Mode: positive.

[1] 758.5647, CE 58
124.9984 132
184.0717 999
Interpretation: Lipid: PC 34:2 (C42H80NO8P, [M+H]+). Only the total of carbons and double bonds is known. Eluted at 3.8 min.
Annotated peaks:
- 184.0717 C5H15NO4P+
- 124.9984 C2H6O4P+

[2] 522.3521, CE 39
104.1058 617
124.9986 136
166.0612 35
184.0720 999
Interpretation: [M+H]+ of LPC 18:1, C26H52NO7P (rule-based lipid annotation). The chain is known only by its carbons and double bonds. Eluted at 3.8 min.
Annotated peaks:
- 184.0720 C5H15NO4P+
- 124.9986 C2H6O4P+
- 104.1058 C5H14NO+

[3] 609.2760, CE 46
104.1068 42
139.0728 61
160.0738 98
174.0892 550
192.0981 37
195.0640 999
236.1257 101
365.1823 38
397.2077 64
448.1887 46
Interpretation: Formula C33H40N2O9, ion [M+H]+. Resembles Reserpine (C12CC(OC(=O)c3cc(OC)c(OC)c(OC)c3)C(OC)C(C(=O)OC)C1CC1c3[nH]c4cc(OC)ccc4c3CCN1C2) but not peak for peak; possibly an isomer. Eluted at 3.8 min.
Annotated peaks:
- 397.2077 C23H29N2O4+
- 365.1823 C22H25N2O3+
- 236.1257 C13H18NO3+
- 195.0640 C10H11O4+
- 174.0892 C11H12NO+
- 160.0738 C10H10NO+

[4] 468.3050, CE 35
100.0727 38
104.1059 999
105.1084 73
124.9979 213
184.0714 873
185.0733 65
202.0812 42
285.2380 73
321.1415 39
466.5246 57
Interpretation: lysophosphatidylcholine; LPC 14:0; C22H46NO7P; [M+H]+. Eluted at 3.8 min.
Annotated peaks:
- 202.0812 C5H17NO5P+
- 184.0714 C5H15NO4P+
- 124.9979 C2H6O4P+
- 104.1059 C5H14NO+

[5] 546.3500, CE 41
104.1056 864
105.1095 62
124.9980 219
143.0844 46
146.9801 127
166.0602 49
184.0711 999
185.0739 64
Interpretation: Ion formula C26H54NNaO7P+; adduct and structure open. Likely class: Glycerophospholipids. Another ion of the same compound would help confirm this. Estimated probability 0.98. Eluted at 3.8 min.
Annotated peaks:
- 146.9801 C2H5NaO4P+
- 143.0844 C11H11+
- 104.1056 C5H14NO+

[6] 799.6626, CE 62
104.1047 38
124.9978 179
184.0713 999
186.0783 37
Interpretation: sphingomyelin; SM 41:2;O2; C46H91N2O6P; [M+H]+. Only the total of carbons and double bonds is known. Eluted at 3.9 min.
Annotated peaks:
- 184.0713 C5H15NO4P+

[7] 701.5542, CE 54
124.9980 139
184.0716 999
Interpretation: sphingomyelin; SM 34:2;O2; C39H77N2O6P; [M+H]+. Eluted at 3.9 min.
Annotated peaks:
- 184.0716 C5H15NO4P+
- 124.9980 C2H6O4P+

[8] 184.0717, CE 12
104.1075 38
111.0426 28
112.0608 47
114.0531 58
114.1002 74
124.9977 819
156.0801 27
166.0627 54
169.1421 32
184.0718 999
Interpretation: Ion formula C5H15NO4P+; adduct and structure open. Possibly formed in the source. Estimated probability 0.98. Eluted at 3.9 min.
Annotated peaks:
- 184.0718 C5H15NO4P+ (precursor)
- 124.9977 C2H6O4P+ loss of C3H9N

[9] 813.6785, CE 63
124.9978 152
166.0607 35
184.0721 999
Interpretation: sphingomyelin; SM 42:2;O2; C47H93N2O6P; [M+H]+. Sum composition; the individual chains are not resolved. Eluted at 3.9 min.
Annotated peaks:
- 184.0721 C5H15NO4P+

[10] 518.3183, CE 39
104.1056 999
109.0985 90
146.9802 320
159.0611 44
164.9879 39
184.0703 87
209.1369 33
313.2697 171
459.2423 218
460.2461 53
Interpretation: [M+Na]+ of LPC 16:0, C24H50NO7P. Estimated probability 0.91. Eluted at 3.9 min.
Annotated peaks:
- 459.2423 C21H41NaO7P+ loss of C3H9N
- 313.2697 C19H37O3+
- 159.0611 C5H12NaO4+
- 146.9802 C2H5NaO4P+
- 104.1056 C5H14NO+

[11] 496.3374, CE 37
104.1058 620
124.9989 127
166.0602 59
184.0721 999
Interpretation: Fragments are those of a lysophosphatidylcholine. Mass fits LPC 16:0, C24H50NO7P, as [M+H]+. Branching and the place of the chain on the backbone are not determined. Eluted at 4.0 min.
Annotated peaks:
- 184.0721 C5H15NO4P+
- 166.0602 C5H13NO3P+
- 124.9989 C2H6O4P+
- 104.1058 C5H14NO+

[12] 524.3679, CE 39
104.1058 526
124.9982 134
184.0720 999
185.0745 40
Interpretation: Level 3: LPC 18:0 | C26H54NO7P | [M+H]+. Eluted at 4.0 min.
Annotated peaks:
- 184.0720 C5H15NO4P+
- 124.9982 C2H6O4P+
- 104.1058 C5H14NO+

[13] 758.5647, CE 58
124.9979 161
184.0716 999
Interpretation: phosphatidylcholine; PC 34:2; C42H80NO8P; [M+H]+. Eluted at 4.0 min.
Annotated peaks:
- 184.0716 C5H15NO4P+
- 124.9979 C2H6O4P+

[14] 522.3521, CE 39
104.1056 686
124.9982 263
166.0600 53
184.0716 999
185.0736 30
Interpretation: Fragments are those of a lysophosphatidylcholine. Mass fits LPC 18:1, C26H52NO7P, as [M+H]+. Eluted at 4.0 min.
Annotated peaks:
- 184.0716 C5H15NO4P+
- 124.9982 C2H6O4P+
- 104.1056 C5H14NO+

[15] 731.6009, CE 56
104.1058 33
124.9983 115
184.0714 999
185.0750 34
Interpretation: Fragments are those of a sphingomyelin. Mass fits SM 36:1;O2, C41H83N2O6P, as [M+H]+. Eluted at 4.0 min.
Annotated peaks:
- 184.0714 C5H15NO4P+
- 124.9983 C2H6O4P+

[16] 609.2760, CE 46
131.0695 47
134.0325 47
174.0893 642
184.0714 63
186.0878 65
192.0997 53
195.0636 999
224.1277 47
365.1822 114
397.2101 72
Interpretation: Tentative: Reserpine (C33H40N2O9, [M+H]+), COC(=O)C1C2CC3c4[nH]c5cc(OC)ccc5c4CCN3CC2CC(OC(=O)c2cc(OC)c(OC)c(OC)c2)C1OC, or a close isomer. Compound class: Yohimbine alkaloids. Eluted at 4.0 min.
Annotated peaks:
- 365.1822 C22H25N2O3+
- 195.0636 C10H11O4+
- 192.0997 C11H14NO2+
- 174.0893 C11H12NO+

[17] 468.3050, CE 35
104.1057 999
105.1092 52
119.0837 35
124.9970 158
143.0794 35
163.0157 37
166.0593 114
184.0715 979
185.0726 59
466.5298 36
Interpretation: lysophosphatidylcholine; LPC 14:0; C22H46NO7P; [M+H]+. Eluted at 4.0 min.
Annotated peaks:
- 184.0715 C5H15NO4P+
- 104.1057 C5H14NO+

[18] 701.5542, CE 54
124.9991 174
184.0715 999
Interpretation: [M+H]+ of SM 34:2;O2, C39H77N2O6P. Estimated probability 0.99. Eluted at 4.0 min.
Annotated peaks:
- 184.0715 C5H15NO4P+
- 124.9991 C2H6O4P+

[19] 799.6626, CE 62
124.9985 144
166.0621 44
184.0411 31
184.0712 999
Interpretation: sphingomyelin; SM 41:2;O2; C46H91N2O6P; [M+H]+. Only the total of carbons and double bonds is known. Eluted at 4.0 min.
Annotated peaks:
- 184.0712 C5H15NO4P+
- 166.0621 C5H13NO3P+
- 124.9985 C2H6O4P+

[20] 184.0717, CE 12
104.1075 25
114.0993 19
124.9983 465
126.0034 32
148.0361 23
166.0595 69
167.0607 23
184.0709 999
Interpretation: Ion formula C5H15NO4P+; adduct and structure open. Possibly formed in the source. Estimated probability 0.98. Eluted at 4.0 min.
Annotated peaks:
- 184.0709 C5H15NO4P+ (precursor)
- 124.9983 C2H6O4P+ loss of C3H9N

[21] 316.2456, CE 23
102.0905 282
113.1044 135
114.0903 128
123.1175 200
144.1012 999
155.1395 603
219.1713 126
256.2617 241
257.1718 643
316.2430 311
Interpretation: Ion formula C17H34NO4+; adduct and structure open. Likely class: Fatty Acyls. Estimated probability 0.97. Eluted at 4.0 min.
Annotated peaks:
- 316.2430 C17H34NO4+ (precursor)
- 257.1718 C14H25O4+ loss of C3H9N
- 219.1713 C15H23O+ loss of C2H11NO3
- 144.1012 C7H14NO2+ loss of C10H20O2
- 114.0903 C6H12NO+
- 102.0905 C5H12NO+

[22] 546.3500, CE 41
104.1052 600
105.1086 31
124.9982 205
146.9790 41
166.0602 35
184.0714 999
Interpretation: Ion formula C26H54NNaO7P+; adduct and structure open. Likely class: Glycerophospholipids. Another ion of the same compound would help confirm this. Estimated probability 0.97. Eluted at 4.0 min.
Annotated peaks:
- 104.1052 C5H14NO+

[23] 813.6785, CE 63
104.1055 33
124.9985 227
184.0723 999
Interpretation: SM 42:2;O2, C47H93N2O6P, [M+H]+; sphingomyelin by its class-specific fragments. Sum composition; the individual chains are not resolved. Eluted at 4.1 min.
Annotated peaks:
- 184.0723 C5H15NO4P+
- 124.9985 C2H6O4P+

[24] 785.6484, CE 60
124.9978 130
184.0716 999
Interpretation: Fragments are those of a sphingomyelin. Mass fits SM 40:2;O2, C45H89N2O6P, as [M+H]+. Eluted at 4.1 min.
Annotated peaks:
- 184.0716 C5H15NO4P+

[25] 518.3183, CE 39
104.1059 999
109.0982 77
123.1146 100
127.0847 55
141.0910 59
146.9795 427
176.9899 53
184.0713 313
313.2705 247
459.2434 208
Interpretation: [M+Na]+ of LPC 16:0, C24H50NO7P. Estimated probability 0.91. Eluted at 4.1 min.
Annotated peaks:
- 459.2434 C21H41NaO7P+ loss of C3H9N
- 313.2705 C19H37O3+
- 176.9899 C3H7NaO5P+
- 146.9795 C2H5NaO4P+
- 104.1059 C5H14NO+

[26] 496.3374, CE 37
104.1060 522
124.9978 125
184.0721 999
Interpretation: Lipid: LPC 16:0 (C24H50NO7P, [M+H]+). The spectrum gives chain length, not branching or attachment site. Eluted at 4.2 min.
Annotated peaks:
- 184.0721 C5H15NO4P+
- 124.9978 C2H6O4P+
- 104.1060 C5H14NO+

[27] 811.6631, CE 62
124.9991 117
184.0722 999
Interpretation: Fragments are those of a sphingomyelin. Mass fits SM 42:3;O2, C47H91N2O6P, as [M+H]+. Eluted at 4.2 min.
Annotated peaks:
- 184.0722 C5H15NO4P+
- 124.9991 C2H6O4P+

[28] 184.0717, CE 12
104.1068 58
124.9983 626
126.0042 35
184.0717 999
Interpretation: Ion formula C5H15NO4P+; adduct and structure open. Possibly formed in the source. Estimated probability 1.00. Eluted at 4.2 min.
Annotated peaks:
- 184.0717 C5H15NO4P+ (precursor)
- 124.9983 C2H6O4P+ loss of C3H9N
- 104.1068 C5H14NO+ loss of HPO3

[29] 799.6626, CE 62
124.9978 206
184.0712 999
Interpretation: Level 3: SM 41:2;O2 | C46H91N2O6P | [M+H]+. Only the total of carbons and double bonds is known. Eluted at 4.2 min.
Annotated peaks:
- 184.0712 C5H15NO4P+

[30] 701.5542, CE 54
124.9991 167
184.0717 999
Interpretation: SM 34:2;O2, C39H77N2O6P, [M+H]+; sphingomyelin by its class-specific fragments. Sum composition; the individual chains are not resolved. Eluted at 4.2 min.
Annotated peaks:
- 184.0717 C5H15NO4P+
- 124.9991 C2H6O4P+

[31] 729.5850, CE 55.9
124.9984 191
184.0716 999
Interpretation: SM 36:2;O2, C41H81N2O6P, [M+H]+; sphingomyelin by its class-specific fragments. Sum composition; the individual chains are not resolved. Eluted at 4.2 min.
Annotated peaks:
- 184.0716 C5H15NO4P+
- 124.9984 C2H6O4P+

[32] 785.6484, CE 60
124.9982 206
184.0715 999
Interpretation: Level 3: SM 40:2;O2 | C45H89N2O6P | [M+H]+. Only the total of carbons and double bonds is known. Eluted at 4.2 min.
Annotated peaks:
- 184.0715 C5H15NO4P+
- 124.9982 C2H6O4P+

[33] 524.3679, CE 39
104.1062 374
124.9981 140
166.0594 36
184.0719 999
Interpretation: LPC 18:0, C26H54NO7P, [M+H]+; lysophosphatidylcholine by its class-specific fragments. Branching and the place of the chain on the backbone are not determined. Eluted at 4.2 min.
Annotated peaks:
- 184.0719 C5H15NO4P+
- 124.9981 C2H6O4P+
- 104.1062 C5H14NO+

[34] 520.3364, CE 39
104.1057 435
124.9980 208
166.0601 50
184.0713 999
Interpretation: lysophosphatidylcholine; LPC 18:2; C26H50NO7P; [M+H]+. The chain is known only by its carbons and double bonds. Eluted at 4.2 min.
Annotated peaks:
- 184.0713 C5H15NO4P+
- 124.9980 C2H6O4P+
- 104.1057 C5H14NO+

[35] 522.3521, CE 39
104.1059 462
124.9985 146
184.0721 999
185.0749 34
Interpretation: Lipid: LPC 18:1 (C26H52NO7P, [M+H]+). Double-bond position and branching are not determined. Eluted at 4.2 min.
Annotated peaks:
- 184.0721 C5H15NO4P+
- 124.9985 C2H6O4P+
- 104.1059 C5H14NO+

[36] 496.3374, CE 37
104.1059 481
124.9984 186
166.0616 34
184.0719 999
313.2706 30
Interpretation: Fragments are those of a lysophosphatidylcholine. Mass fits LPC 16:0, C24H50NO7P, as [M+H]+. Branching and the place of the chain on the backbone are not determined. Eluted at 4.3 min.
Annotated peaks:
- 184.0719 C5H15NO4P+
- 124.9984 C2H6O4P+
- 104.1059 C5H14NO+

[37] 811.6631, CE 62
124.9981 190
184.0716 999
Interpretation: Ion C47H92N2O6P+, likely [M+H]+ of C47H91N2O6P; structure open. Likely class: Sphingolipids. Estimated probability 0.95. Eluted at 4.3 min.
Annotated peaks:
- 184.0716 C5H15NO4P+
- 124.9981 C2H6O4P+

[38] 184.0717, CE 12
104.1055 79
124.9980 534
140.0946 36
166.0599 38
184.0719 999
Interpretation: Ion formula C5H15NO4P+; adduct and structure open. Possibly formed in the source. Estimated probability 1.00. Eluted at 4.3 min.
Annotated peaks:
- 184.0719 C5H15NO4P+ (precursor)
- 124.9980 C2H6O4P+ loss of C3H9N
- 104.1055 C5H14NO+ loss of HPO3

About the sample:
Sample origin: Homo sapiens
MS platform: Agilent 6550 QTOF
Sample: material: follicular fluid; method: HILIC positive mode; clinical group: unexplained infertility; sample source: Follicular fluid; fertility status: UI
Data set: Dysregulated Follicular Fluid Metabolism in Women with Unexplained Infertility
